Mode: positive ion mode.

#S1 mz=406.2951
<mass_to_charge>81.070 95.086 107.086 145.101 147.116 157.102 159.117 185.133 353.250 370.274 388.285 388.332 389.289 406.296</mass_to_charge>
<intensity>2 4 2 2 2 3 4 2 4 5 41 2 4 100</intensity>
<label>"C6H9+" "C7H11+" "C8H11+" "C11H13+" "C11H15+" "C12H13+" "C12H15+" "C14H17+" "" "C24H36NO2+ (loss of 2 H2O)" "C24H38NO3+ (loss of H2O)" "" "" "C24H40NO4+ (precursor)"</label>
-> Ion C24H40NO4+, likely [M+H]+ of C24H39NO4; structure open. Elutes at 3.8 min.
Structure candidates for C24H39NO4 [M+H]+, most likely first: CC(CCC(=O)O)C1CCC2C3C(=NO)CC4CC(O)CCC4(C)C3CCC12C: 0.13; CC(CCC(=O)O)C1CCC2C3NC(=O)CC4CC(O)CCC4(C)C3CCC12C: 0.10; CC(CCC(=O)O)C1CCC2C3CCC4CC(O)CCC4(C)C3CC(=O)NC12C: 0.06; CC(CCC(=O)O)C1CCC2C3C(N)C(=O)C4CC(O)CCC4(C)C3CCC12C (in silico): 0.06; CC(CCC(=O)O)C1CCC2C1(C)CCC1C3(C)CCC(O)CC3CC(=O)C12N: 0.04; not listed: 0.61

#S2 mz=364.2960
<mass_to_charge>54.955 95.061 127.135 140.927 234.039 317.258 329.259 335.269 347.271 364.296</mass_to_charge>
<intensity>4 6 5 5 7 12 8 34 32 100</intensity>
<label>"" "C5H7N2+" "" "" "" "C20H33N2O+ (loss of CH5NO)" "C21H33N2O+ (loss of H2O + NH3)" "C20H35N2O2+ (loss of CH3N)" "C21H35N2O2+ (loss of NH3)" "C21H38N3O2+ (precursor)"</label>
-> The ion is C21H38N3O2+. Elutes at 3.9 min.

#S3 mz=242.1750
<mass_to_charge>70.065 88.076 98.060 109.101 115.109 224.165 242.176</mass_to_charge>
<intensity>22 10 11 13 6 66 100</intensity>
<label>"C4H8N+ (loss of C9H16O3)" "C4H10NO+ (loss of C9H14O2)" "C5H8NO+ (loss of C8H16O2)" "C8H13+ (loss of C5H11NO3)" "" "C13H22NO2+ (loss of H2O)" "C13H24NO3+ (precursor)"</label>
-> The ion is C13H24NO3+. Elutes at 4.0 min.

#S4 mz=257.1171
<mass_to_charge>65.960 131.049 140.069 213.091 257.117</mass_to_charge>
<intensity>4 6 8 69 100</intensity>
<label>"" "C9H7O+ (loss of C7H10O2)" "" "C14H13O2+ (loss of C2H4O)" "C16H17O3+ (precursor)"</label>
-> The ion is C16H17O3+. Elutes at 4.1 min.

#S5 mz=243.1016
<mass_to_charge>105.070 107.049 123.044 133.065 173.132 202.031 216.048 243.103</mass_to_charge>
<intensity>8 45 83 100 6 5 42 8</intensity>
<label>"C8H9+ (loss of C7H6O3)" "C7H7O+ (loss of C8H8O2)" "C7H7O2+ (loss of C8H8O)" "C9H9O+ (loss of C6H6O2)" "" "" "" "C15H15O3+ (precursor)"</label>
-> The ion is C15H15O3+. Elutes at 4.2 min.

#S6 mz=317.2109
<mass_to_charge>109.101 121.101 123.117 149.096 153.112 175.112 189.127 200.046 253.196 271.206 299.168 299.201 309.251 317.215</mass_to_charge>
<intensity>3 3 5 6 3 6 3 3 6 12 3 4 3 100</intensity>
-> Unknown. Elutes at 4.2 min.

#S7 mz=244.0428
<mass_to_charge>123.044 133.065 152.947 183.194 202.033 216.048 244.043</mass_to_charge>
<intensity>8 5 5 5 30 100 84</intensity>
<label>"C7H7O2+ (loss of C6H3NS)" "" "" "" "C11H8NOS+ (loss of C2H2O)" "C12H10NOS+ (loss of CO)" "C13H10NO2S+ (precursor)"</label>
-> The ion is C13H10NO2S+. Elutes at 4.2 min.

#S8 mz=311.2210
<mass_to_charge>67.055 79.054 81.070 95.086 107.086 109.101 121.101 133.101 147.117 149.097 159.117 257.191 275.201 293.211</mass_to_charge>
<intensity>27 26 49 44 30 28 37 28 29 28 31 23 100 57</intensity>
<label>"C5H7+" "C6H7+" "C6H9+" "C7H11+" "C8H11+" "C8H13+" "C9H13+ (loss of C9H18O4)" "C10H13+ (loss of C8H18O4)" "C11H15+ (loss of C7H16O4)" "C10H13O+ (loss of C8H18O3)" "C12H15+ (loss of C6H16O4)" "C18H25O+ (loss of 3 H2O)" "C18H27O2+ (loss of 2 H2O)" "C18H29O3+ (loss of H2O)"</label>
-> The ion is C18H31O4+. Likely class: Fatty Acyls. Elutes at 4.3 min.

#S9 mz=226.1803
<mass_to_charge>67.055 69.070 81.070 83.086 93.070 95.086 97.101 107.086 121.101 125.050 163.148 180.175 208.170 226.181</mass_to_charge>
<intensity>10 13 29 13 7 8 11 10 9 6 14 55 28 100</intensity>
<label>"C5H7+ (loss of C8H17NO2)" "C5H9+ (loss of C8H15NO2)" "C6H9+ (loss of C7H15NO2)" "C6H11+ (loss of C7H13NO2)" "C7H9+ (loss of C6H15NO2)" "C7H11+ (loss of C6H13NO2)" "C7H13+ (loss of C6H11NO2)" "C8H11+ (loss of C5H13NO2)" "C9H13+ (loss of C4H11NO2)" "" "C12H19+ (loss of CH5NO2)" "C12H22N+ (loss of CH2O2)" "C13H22NO+ (loss of H2O)" "C13H24NO2+ (precursor)"</label>
-> The ion is C13H24NO2+. Elutes at 4.3 min.

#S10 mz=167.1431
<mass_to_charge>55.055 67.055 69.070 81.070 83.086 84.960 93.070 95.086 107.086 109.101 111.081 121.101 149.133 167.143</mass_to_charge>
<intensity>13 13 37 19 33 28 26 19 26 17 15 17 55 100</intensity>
<label>"C4H7+ (loss of C7H12O)" "C5H7+ (loss of C6H12O)" "C5H9+ (loss of C6H10O)" "C6H9+ (loss of C5H10O)" "C6H11+ (loss of C5H8O)" "" "C7H9+ (loss of C4H10O)" "C7H11+ (loss of C4H8O)" "C8H11+ (loss of C3H8O)" "C8H13+ (loss of C3H6O)" "C7H11O+ (loss of C4H8)" "C9H13+ (loss of C2H6O)" "C11H17+ (loss of H2O)" "C11H19O+ (precursor)"</label>
-> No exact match. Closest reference: Citronellic acid, CC(C)=CCCC(C)CC(=O)O ([M+H-H2O]+ 153.1274), shifted by +14.0157 (+CH2). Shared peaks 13, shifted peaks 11. Ion formula C11H19O+. Likely change: one more CH2 (methylated form or homolog). The link is tentative. Elutes at 4.4 min.

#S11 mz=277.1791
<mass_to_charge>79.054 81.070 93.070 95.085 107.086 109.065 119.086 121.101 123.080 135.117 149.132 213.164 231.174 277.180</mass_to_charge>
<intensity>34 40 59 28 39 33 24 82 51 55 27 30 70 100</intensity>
<label>"C6H7+ (loss of C11H18O3)" "C6H9+ (loss of C11H16O3)" "C7H9+ (loss of C10H16O3)" "C7H11+ (loss of C10H14O3)" "C8H11+ (loss of C9H14O3)" "C7H9O+ (loss of C10H16O2)" "C9H11+ (loss of C8H14O3)" "C9H13+ (loss of C8H12O3)" "C8H11O+ (loss of C9H14O2)" "C10H15+ (loss of C7H10O3)" "C11H17+ (loss of C6H8O3)" "C16H21+ (loss of CH2O2 + H2O)" "C16H23O+ (loss of CH2O2)" "C17H25O3+ (precursor)"</label>
-> Tentative composition C17H25O3+. Elutes at 4.6 min.

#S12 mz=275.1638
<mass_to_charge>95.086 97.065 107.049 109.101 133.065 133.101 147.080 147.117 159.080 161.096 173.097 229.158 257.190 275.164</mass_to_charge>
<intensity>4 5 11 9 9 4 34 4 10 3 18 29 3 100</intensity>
<label>"C7H11+ (loss of C10H12O3)" "C6H9O+ (loss of C11H14O2)" "C7H7O+ (loss of C10H16O2)" "C8H13+ (loss of C9H10O3)" "C9H9O+ (loss of C8H14O2)" "C10H13+ (loss of C7H10O3)" "C10H11O+ (loss of C7H12O2)" "C11H15+ (loss of C6H8O3)" "C11H11O+ (loss of C6H12O2)" "C11H13O+ (loss of C6H10O2)" "C12H13O+ (loss of C5H10O2)" "C16H21O+ (loss of CH2O2)" "" "C17H23O3+ (precursor)"</label>
-> Ion C17H23O3+, likely [M+H]+ of C17H22O3; structure open. Likely class: Prenol lipids. Elutes at 4.6 min.
Structure candidates for C17H22O3 [M+H]+, most likely first: Podocarpic acid, CC1(C(=O)O)CCCC2(C)c3cc(O)ccc3CCC12: 0.59; 13-Hydroxy-8,11,13-podocarpatrien-18-oic acid, CC1(C(=O)O)CCCC2(C)c3ccc(O)cc3CCC12: 0.09; CC12CCC(=O)C=C1CCC1C2=CCCC1(C)C(=O)O: 0.07; not listed: 0.25

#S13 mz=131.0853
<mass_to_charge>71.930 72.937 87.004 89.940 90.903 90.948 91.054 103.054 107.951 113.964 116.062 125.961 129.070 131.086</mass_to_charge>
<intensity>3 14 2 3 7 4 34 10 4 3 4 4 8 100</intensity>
<label>"" "" "" "" "" "" "C7H7+ (loss of C3H4)" "C8H7+ (loss of C2H4)" "" "" "C9H8+•" "" "" "C10H11+ (precursor)"</label>
-> The ion is C10H11+. Elutes at 4.6 min.

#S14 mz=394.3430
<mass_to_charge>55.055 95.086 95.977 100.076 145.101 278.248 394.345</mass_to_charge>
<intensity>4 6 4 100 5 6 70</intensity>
<label>"" "C7H11+" "" "C5H10NO+" "C11H13+" "C18H32NO+ (loss of C5H12N2O)" "C23H44N3O2+ (precursor)"</label>
-> Ion C23H44N3O2+, likely [M+H]+ of C23H43N3O2; structure open. Elutes at 4.9 min.
Structure candidates for C23H43N3O2 [M+H]+, most likely first: CCCCCC=CCC=CCCCC(=O)NCCCCNCCCNC(C)=O (in silico): 0.15; not listed: 0.85

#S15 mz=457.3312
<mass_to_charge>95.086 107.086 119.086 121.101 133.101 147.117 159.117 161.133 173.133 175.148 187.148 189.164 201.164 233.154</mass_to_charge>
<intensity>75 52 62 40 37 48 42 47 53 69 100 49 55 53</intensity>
<label>"C7H11+" "C8H11+" "C9H11+" "C9H13+" "C10H13+" "C11H15+" "C12H15+" "C12H17+" "C13H17+" "C13H19+" "C14H19+" "C14H21+" "C15H21+" "C15H21O2+"</label>
-> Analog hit: Platanic acid | CC(=O)C1CCC2(C(=O)O)CCC3(C)C(CCC4C5(C)CCC(O)C(C)(C)C5CCC43C)C12 | [M+H]+ | delta -2.0157 | -H2. (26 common, 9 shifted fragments) That gives C29H44O4 ([M+H]+). Reads as two fewer hydrogens (one more ring or double bond). The scaffold is a hypothesis. Elutes at 4.9 min.

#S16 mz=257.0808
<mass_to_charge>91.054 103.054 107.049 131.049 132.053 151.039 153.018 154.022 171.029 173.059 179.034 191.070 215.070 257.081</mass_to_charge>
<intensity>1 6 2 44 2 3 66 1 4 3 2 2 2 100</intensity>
<label>"" "C8H7+ (loss of C7H6O4)" "C7H7O+ (loss of C8H6O3)" "C9H7O+ (loss of C6H6O3)" "" "C8H7O3+ (loss of C7H6O)" "C7H5O4+ (loss of C8H8)" "" "" "C11H9O2+ (loss of C4H4O2)" "C9H7O4+ (piece *C1CC(=O)c2c(O)cc(O)cc2O1)" "C11H11O3+ (loss of C4H2O)" "C13H11O3+ (loss of C2H2O)" "C15H13O4+ (precursor)"</label>
-> Level 2: Pinocembrin | C15H12O4 | [M+H]+ | c1(C2CC(=O)c3c(O)cc(O)cc3O2)ccccc1. Elutes at 5.0 min.

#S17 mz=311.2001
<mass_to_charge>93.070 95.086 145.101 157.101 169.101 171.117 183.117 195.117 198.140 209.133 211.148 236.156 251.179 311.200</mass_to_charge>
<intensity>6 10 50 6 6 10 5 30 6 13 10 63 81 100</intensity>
<label>"C7H9+" "C7H11+" "C11H13+ (loss of C10H14O2)" "C12H13+ (loss of C9H14O2)" "C13H13+ (loss of C8H14O2)" "C13H15+ (loss of C8H12O2)" "C14H15+ (loss of C7H12O2)" "C15H15+ (loss of C6H12O2)" "" "C16H17+ (loss of C5H10O2)" "C16H19+ (loss of C5H8O2)" "C18H20+•" "C19H23+ (loss of C2H4O2)" "C21H27O2+ (precursor)"</label>
-> The ion is C21H27O2+. Elutes at 5.1 min.
Structure candidates, most likely first: Methyl 7,15-dihydroxydehydroabietate, COC(=O)C1(C)CCCC2(C)c3ccc(C(C)(C)O)cc3C(O)CC12 as [M+H-2H2O]+: 0.20; COC(=O)C1(C)CCCC2(C)C1=CC(O)c1cc(C(C)C)ccc12 as [M+H-H2O]+: 0.17; not listed: 0.63

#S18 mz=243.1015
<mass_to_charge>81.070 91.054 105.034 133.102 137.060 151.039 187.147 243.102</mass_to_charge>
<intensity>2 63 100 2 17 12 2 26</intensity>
<label>"" "C7H7+ (loss of C8H8O3)" "C7H5O+ (loss of C8H10O2)" "" "C8H9O2+ (loss of C7H6O)" "C8H7O3+ (loss of C7H8)" "" "C15H15O3+ (precursor)"</label>
-> The ion is C15H15O3+. Elutes at 5.2 min.

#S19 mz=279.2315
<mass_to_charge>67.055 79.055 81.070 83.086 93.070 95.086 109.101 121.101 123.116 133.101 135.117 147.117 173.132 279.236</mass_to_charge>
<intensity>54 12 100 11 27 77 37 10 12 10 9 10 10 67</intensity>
<label>"C5H7+" "C6H7+" "C6H9+ (loss of C12H22O2)" "C6H11+ (loss of C12H20O2)" "C7H9+ (loss of C11H22O2)" "C7H11+ (loss of C11H20O2)" "C8H13+ (loss of C10H18O2)" "C9H13+ (loss of C9H18O2)" "C9H15+ (loss of C9H16O2)" "C10H13+ (loss of C8H18O2)" "C10H15+ (loss of C8H16O2)" "C11H15+ (loss of C7H16O2)" "" ""</label>
-> FA 18:2;O, C18H32O3, [M+H-H2O]+ (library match). Belongs to fatty acid. Elutes at 5.2 min.

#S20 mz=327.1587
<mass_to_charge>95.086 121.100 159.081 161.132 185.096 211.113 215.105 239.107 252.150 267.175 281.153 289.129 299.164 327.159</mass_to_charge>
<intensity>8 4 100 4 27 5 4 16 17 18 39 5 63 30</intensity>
<label>"C7H11+" "" "C11H11O+ (loss of C9H12O3)" "C12H17+ (loss of C8H6O4)" "C13H13O+ (loss of C7H10O3)" "" "" "C16H15O2+ (loss of C4H8O2)" "" "" "C19H21O2+ (loss of CH2O2)" "" "C19H23O3+ (loss of CO)" "C20H23O4+ (precursor)"</label>
-> The ion is C20H23O4+. Elutes at 5.4 min.

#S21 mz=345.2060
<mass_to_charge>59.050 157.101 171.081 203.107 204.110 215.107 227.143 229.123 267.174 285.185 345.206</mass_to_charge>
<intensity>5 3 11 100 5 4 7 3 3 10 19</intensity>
<label>"C3H7O+" "" "C12H11O+ (loss of C9H18O3)" "C13H15O2+ (loss of C8H14O2)" "" "" "C16H19O+ (loss of C5H10O3)" "" "" "C19H25O2+ (loss of C2H4O2)" "C21H29O4+ (precursor)"</label>
-> Ion C21H29O4+, likely [M+H]+ of C21H28O4; structure open. Likely class: Prenol lipids. Elutes at 5.4 min.
Structure candidates for C21H28O4 [M+H]+, most likely first: Methyl 15-hydroxy-7-oxodehydroabietate, COC(=O)C1(C)CCCC2(C)c3ccc(C(C)(C)O)cc3C(=O)CC12: 0.38; COC(=O)C1(C)CCCC2(C)c3cc(OC)c(C(C)=O)cc3CCC12: 0.27; COC(=O)C1(C)CCCC2(C)c3cc(O)c(C(C)C)cc3C(=O)CC12: 0.05; not listed: 0.30

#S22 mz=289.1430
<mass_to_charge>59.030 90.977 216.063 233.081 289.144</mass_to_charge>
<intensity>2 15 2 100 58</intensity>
<label>"" "" "" "C13H13O4+ (loss of C4H8)" "C17H21O4+ (precursor)"</label>
-> The ion is C17H21O4+. Elutes at 6.2 min.
Structure candidates for C17H20O4 [M+H]+, most likely first: CCCc1cc(=O)oc2cc(O)c3c(c12)OC(C)(C)CC3: 0.11; 2,6-dimethoxy-5-methyl-3-(3-methylbut-2-enyl)chromen-4-one, COc1ccc2oc(OC)c(CC=C(C)C)c(=O)c2c1C: 0.07; CCc1cc(=O)oc2c3c(cc(OC)c12)OC(C)(C)CC3: 0.07; not listed: 0.75

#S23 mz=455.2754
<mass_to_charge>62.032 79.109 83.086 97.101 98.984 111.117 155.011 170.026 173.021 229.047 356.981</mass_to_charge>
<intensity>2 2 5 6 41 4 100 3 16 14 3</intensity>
<label>"" "" "C6H11+" "C7H13+" "H4O4P+" "C8H15+" "C3H8O5P+" "" "C3H10O6P+" "C6H14O7P+" ""</label>
-> Ion C21H44O8P+, likely [M+H]+ of C21H43O8P; structure open. Likely class: Glycerophospholipids. Elutes at 6.2 min.

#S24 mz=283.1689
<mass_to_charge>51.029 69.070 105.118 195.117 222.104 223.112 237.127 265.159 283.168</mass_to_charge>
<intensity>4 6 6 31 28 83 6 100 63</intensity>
<label>"" "C5H9+" "" "C15H15+ (loss of C4H8O2)" "C16H14O+•" "C16H15O+ (loss of C3H8O)" "C17H17O+ (loss of C2H6O)" "C19H21O+ (loss of H2O)" "C19H23O2+ (precursor)"</label>
-> The ion is C19H23O2+. Elutes at 6.3 min.

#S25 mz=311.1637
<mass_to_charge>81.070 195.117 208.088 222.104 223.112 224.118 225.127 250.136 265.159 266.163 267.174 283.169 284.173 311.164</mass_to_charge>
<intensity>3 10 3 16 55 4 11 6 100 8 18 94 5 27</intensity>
<label>"" "C15H15+ (loss of C5H8O3)" "" "C16H14O+•" "C16H15O+ (loss of C4H8O2)" "" "C16H17O+ (loss of C4H6O2)" "" "C19H21O+ (loss of CH2O2)" "" "C19H23O+ (loss of CO2)" "C19H23O2+ (loss of CO)" "" "C20H23O3+ (precursor)"</label>
-> The ion is C20H23O3+. Elutes at 6.3 min.

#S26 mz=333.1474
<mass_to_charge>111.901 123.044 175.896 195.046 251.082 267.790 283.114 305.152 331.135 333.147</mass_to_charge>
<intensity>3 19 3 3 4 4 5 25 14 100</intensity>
<label>"" "C7H7O2+" "" "" "" "" "" "C19H22NaO2+ (loss of CO)" "" "C20H22NaO3+ (precursor)"</label>
-> The ion is C20H22NaO3+. Another ion of the same compound would help confirm this. Elutes at 6.3 min.

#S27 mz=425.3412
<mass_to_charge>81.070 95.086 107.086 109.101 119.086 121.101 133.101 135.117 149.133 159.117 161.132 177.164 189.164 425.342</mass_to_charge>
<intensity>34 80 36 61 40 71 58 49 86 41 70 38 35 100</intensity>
<label>"C6H9+" "C7H11+" "C8H11+" "C8H13+" "C9H11+" "C9H13+" "C10H13+" "C10H15+" "C11H17+" "C12H15+" "C12H17+" "C13H21+" "C14H21+" "C29H45O2+ (precursor)"</label>
-> The ion is C29H45O2+. Elutes at 6.4 min.

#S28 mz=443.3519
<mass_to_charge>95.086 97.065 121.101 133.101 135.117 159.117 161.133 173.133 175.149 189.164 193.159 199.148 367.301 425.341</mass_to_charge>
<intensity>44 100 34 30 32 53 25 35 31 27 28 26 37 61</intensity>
<label>"C7H11+" "C6H9O+" "C9H13+" "C10H13+" "C10H15+" "C12H15+" "C12H17+" "C13H17+" "C13H19+" "C14H21+" "C13H21O+" "C15H19+" "C26H39O+ (loss of C3H8O2)" "C29H45O2+ (loss of H2O)"</label>
-> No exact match. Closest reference: 22-Hydoxy-2-hopen-1-one, CC(C)(O)C1CCC2(C)C1CCC1(C)C2CCC2C3(C)C(=O)C=CC(C)(C)C3CCC21C ([M+H]+ 441.3727), shifted by +1.9793 (+O -CH2). 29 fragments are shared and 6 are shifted. Ion C29H47O3+, neutral C29H46O3. The link is tentative. Elutes at 6.4 min.

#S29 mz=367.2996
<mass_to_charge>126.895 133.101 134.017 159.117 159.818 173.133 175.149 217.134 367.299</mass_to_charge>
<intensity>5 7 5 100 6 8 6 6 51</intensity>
<label>"" "C10H13+" "" "C12H15+" "" "C13H17+ (loss of C13H22O)" "C13H19+ (loss of C13H20O)" "" "C26H39O+ (precursor)"</label>
-> The ion is C26H39O+. Elutes at 6.4 min.

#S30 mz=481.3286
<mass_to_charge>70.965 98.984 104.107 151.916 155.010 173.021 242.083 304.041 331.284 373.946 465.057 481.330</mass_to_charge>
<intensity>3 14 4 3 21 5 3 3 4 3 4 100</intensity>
<label>"" "" "" "" "" "C8H6NaO3+" "" "" "C19H39O4+ (loss of C10H7Na)" "" "" "C29H46NaO4+ (precursor)"</label>
-> Ion C29H46NaO4+, likely [M+Na]+ of C29H46O4; structure open. Likely class: Prenol lipids. Another ion of the same compound would help confirm this. Elutes at 6.4 min.

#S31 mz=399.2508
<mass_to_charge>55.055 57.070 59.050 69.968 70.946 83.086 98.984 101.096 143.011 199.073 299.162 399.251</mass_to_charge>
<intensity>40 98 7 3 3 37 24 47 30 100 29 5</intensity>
<label>"C4H7+" "C4H9+" "C3H7O+" "" "" "C6H11+" "H4O4P+" "C6H13O+" "C2H8O5P+" "C6H16O5P+" "C12H28O6P+ (loss of C6H12O)" "C18H40O7P+ (precursor)"</label>
-> The ion is C18H40O7P+. Likely class: Organic phosphoric acids and derivatives. Elutes at 6.5 min.

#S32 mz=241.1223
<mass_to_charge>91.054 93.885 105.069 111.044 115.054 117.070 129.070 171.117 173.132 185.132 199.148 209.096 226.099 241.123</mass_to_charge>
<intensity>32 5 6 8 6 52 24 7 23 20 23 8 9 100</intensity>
<label>"C7H7+ (loss of C9H10O2)" "" "C8H9+ (loss of C8H8O2)" "C6H7O2+ (loss of C10H10)" "C9H7+ (loss of C7H10O2)" "C9H9+ (loss of C7H8O2)" "C10H9+ (loss of C6H8O2)" "C13H15+ (loss of C3H2O2)" "" "C14H17+ (loss of C2O2)" "" "C15H13O+ (loss of CH4O)" "C15H14O2+•" "C16H17O2+ (precursor)"</label>
-> The ion is C16H17O2+. Elutes at 6.5 min.

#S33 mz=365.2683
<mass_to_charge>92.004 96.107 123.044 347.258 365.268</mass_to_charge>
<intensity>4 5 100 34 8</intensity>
<label>"" "" "C7H7O2+" "C22H35O3+ (loss of H2O)" "C22H37O4+ (precursor)"</label>
-> The ion is C22H37O4+. Elutes at 6.6 min.

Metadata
Sample origin: Mus musculus
Mass spectrometer: Q Exactive
Treatment: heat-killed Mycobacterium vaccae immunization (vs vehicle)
Material: feces
Setting: normal light:dark cycle
Time: day 62
Latitude and longitude as deposited: 40.10 N, 107.25 W
Social defeat: SD
Method: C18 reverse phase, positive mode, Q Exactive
Strain: C57BL/6N
Study: ONR Primary - Stool
Keywords: GNPS, stool, sleep, metabolomics
MassIVE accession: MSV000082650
